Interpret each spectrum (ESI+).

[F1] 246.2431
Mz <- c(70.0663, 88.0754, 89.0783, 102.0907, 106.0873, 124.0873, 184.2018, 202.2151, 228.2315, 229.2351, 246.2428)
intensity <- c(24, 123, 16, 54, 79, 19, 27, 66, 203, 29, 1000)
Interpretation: Ion formula C14H32NO2+; adduct and structure open. Class: Fatty Acyls. Confidence 1.00. Retention time: 303 s.

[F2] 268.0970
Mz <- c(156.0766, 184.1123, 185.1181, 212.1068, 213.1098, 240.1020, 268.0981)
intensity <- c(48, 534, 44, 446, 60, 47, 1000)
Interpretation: Ion formula C16H14NO3+; adduct and structure open. Class: Coumarins and derivatives. Confidence 0.99. Retention time: 338 s.
Possible structures for C16H15NO4 [M+H-H2O]+ (probability): Coumarin 343, O=C(O)c1cc2cc3c4c(c2oc1=O)CCCN4CCC3 0.30 | not listed 0.70

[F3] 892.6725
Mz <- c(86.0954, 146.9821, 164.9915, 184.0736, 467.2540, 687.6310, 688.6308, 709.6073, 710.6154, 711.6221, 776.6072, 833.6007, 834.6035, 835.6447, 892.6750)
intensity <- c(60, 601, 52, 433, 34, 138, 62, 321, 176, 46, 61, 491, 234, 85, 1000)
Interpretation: Lipid PC 42:2 (C50H96NO8P, [M+Na]+); chains and positions are not fixed. Confidence 0.97. Retention time: 557 s.

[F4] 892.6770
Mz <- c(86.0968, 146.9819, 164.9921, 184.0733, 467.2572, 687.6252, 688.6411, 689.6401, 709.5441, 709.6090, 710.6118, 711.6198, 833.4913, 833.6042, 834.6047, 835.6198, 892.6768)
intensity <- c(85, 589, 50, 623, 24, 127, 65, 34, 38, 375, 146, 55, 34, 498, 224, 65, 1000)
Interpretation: Ion formula C50H96NNaO8P+; adduct and structure open. Class: Glycerophospholipids. Confidence 0.97. Retention time: 588 s.

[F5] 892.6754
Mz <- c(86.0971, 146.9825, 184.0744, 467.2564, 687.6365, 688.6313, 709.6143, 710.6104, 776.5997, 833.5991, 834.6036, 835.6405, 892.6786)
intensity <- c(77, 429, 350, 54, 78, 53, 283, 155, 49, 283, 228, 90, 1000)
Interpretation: Lipid PC 42:2 (C50H96NO8P, [M+Na]+); chains and positions are not fixed. Confidence 0.96. Retention time: 528 s.

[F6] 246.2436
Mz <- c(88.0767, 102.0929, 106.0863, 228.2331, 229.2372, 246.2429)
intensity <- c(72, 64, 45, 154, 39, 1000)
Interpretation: Ion formula C14H32NO2+; adduct and structure open. Confidence 1.00. Retention time: 301 s.

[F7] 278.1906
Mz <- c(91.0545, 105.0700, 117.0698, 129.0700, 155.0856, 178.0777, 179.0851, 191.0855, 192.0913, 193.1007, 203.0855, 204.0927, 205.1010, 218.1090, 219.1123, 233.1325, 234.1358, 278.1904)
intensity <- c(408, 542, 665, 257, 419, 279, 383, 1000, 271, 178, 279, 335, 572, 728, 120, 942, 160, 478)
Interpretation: Neutral formula C20H23N ([M+H]+); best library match Amitriptyline, SMILES CN(C)CCC=C1c2ccccc2CCc2ccccc21. Belongs to Benzenoids > Dibenzocycloheptenes. Retention time: 306 s.

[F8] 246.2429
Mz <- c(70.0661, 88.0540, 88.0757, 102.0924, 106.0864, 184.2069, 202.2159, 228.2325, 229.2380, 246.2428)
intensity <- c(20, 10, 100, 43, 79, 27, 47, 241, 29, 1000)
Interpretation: Ion formula C14H32NO2+; adduct and structure open. Class: Fatty Acyls. Confidence 1.00. Retention time: 302 s.

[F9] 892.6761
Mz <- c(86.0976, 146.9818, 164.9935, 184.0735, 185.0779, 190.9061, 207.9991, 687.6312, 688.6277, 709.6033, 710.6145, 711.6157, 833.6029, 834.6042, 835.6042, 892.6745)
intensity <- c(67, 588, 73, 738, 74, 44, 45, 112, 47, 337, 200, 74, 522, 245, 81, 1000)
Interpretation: Ion formula C50H96NNaO8P+; adduct and structure open. Class: Glycerophospholipids. Confidence 0.97. Retention time: 622 s.

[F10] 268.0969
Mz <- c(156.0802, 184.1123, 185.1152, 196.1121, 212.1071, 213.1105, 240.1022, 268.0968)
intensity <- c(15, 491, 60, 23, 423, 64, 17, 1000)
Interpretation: Ion formula C16H14NO3+; adduct and structure open. Class: Coumarins and derivatives. Confidence 0.99. Retention time: 363 s.

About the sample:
Mass spectrometer: maXis
Preparation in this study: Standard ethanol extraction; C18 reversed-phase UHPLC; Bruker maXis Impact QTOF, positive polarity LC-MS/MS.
Study design: Untargeted LC-MS/MS metabolomics of a wide range of fruit, vegetable and other plant foods extracted with ethanol, as part of the Global FoodOmics project. Runs are single food items, with solvent blanks and standard mixes; no treatment comparison is intended.
Extract: ethanol
Run type: standard
Method: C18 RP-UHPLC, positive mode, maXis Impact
Dataset: GFOP - Food - Plate20 fruit/veg
Accession: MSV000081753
